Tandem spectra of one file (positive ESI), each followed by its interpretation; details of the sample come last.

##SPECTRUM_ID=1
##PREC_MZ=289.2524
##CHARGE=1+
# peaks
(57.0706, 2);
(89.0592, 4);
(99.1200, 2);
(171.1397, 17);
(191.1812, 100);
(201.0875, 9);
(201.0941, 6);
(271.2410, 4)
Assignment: Ion formula C20H33O+; adduct and structure open. (p = 1.00). tR 1360 s.

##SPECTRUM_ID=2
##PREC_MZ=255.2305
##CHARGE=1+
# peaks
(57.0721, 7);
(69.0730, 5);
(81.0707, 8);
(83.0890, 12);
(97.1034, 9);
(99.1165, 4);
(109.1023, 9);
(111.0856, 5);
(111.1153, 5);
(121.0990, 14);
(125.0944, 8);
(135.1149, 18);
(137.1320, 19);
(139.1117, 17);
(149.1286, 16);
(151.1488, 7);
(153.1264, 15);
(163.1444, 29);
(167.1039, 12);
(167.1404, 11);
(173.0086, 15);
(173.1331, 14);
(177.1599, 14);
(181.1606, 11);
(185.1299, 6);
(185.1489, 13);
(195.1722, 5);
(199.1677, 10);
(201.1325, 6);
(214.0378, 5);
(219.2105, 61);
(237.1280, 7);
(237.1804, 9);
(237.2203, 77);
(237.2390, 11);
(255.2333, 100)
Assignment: Ion formula C16H31O2+; adduct and structure open. (p = 0.99). tR 1417 s.

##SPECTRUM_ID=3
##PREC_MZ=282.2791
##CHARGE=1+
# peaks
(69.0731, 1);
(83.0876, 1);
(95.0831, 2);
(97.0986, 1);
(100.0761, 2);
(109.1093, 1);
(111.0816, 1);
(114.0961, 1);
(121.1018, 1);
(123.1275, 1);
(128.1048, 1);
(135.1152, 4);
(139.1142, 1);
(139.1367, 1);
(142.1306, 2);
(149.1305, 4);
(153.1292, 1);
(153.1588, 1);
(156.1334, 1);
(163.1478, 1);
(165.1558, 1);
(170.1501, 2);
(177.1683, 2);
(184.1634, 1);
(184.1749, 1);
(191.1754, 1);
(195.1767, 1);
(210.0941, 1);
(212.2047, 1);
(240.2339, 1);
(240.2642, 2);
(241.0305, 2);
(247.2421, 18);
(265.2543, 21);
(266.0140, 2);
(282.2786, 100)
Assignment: Ion formula C18H36NO+; adduct and structure open. (p = 0.99). tR 1418 s.

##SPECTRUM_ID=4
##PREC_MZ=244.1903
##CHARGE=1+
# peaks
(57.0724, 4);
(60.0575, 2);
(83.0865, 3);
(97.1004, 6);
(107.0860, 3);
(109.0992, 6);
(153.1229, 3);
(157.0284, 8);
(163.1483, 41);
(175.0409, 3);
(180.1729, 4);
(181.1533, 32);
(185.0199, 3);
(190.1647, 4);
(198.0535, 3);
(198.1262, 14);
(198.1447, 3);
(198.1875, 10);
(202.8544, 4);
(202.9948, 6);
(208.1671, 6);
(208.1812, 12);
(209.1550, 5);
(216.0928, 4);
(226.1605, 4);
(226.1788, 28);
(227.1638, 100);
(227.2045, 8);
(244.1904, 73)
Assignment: Ion formula C13H26NO3+; adduct and structure open. Another ion of the same compound would help confirm this. (p = 0.92). tR 1482 s.

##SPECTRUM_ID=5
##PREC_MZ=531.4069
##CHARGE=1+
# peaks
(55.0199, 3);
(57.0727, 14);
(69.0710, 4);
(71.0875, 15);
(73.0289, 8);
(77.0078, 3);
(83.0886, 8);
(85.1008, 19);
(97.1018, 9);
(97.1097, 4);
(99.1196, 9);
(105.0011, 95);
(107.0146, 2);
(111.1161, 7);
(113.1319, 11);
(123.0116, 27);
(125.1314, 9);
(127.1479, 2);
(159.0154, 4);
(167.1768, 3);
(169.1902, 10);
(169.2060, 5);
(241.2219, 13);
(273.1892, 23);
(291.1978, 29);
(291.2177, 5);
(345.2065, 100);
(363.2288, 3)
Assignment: Main product ions: 345.2065 C18H33O4S+, 123.0116 C3H7O3S+, 105.0011 C3H5O2S+. C30H58O5S, [M+H]+: CCCCCCCCCCCCOC(=O)CCSCCC(=O)OCCCCCCC(O)CCCCC or an isomer (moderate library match). Chain isomers are possible. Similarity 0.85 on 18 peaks. tR 1663 s.

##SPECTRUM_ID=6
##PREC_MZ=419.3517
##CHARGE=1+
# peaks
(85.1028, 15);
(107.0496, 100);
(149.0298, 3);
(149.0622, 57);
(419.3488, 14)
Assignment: C27H47O3+; most likely C27H46O3 as [M+H]+. No structure assigned. (p = 0.98). tR 1702 s.
Structure candidates for C27H46O3 [M+H]+, most likely first: 0.60 octadecyl 3-(4-hydroxyphenyl)propanoate, CCCCCCCCCCCCCCCCCCOC(=O)CCc1ccc(O)cc1 | 0.40 something else

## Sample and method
Organism or sample type: Aspergillus sydowii
Instrument: TripleTOF 5600
This injection: time: 4 days; strain: EXF-12860; material: culture supernatant; method: TripleTOF 5600+ positive, Phenyl-Hexyl nanoLC; treatment: 1 M NaCl (optimal)
Study: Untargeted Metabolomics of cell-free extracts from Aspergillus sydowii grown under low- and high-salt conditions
